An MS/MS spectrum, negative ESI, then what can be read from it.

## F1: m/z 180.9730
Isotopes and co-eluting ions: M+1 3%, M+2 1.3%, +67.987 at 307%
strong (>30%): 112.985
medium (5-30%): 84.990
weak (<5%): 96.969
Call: Ion C3HF3NaO4-, likely [M-H+HCOONa]- of C2HF3O2; structure open. Another ion of the same compound would help confirm this. Elutes at 0.6 min. CE 35.
Fragment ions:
- 112.985 C2F3O2- loss of CHNaO2
- 84.990 CF3O- loss of C2HNaO3

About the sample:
Source: Vibrio cholerae
MS platform: Thermo Fusion Orbitrap
Study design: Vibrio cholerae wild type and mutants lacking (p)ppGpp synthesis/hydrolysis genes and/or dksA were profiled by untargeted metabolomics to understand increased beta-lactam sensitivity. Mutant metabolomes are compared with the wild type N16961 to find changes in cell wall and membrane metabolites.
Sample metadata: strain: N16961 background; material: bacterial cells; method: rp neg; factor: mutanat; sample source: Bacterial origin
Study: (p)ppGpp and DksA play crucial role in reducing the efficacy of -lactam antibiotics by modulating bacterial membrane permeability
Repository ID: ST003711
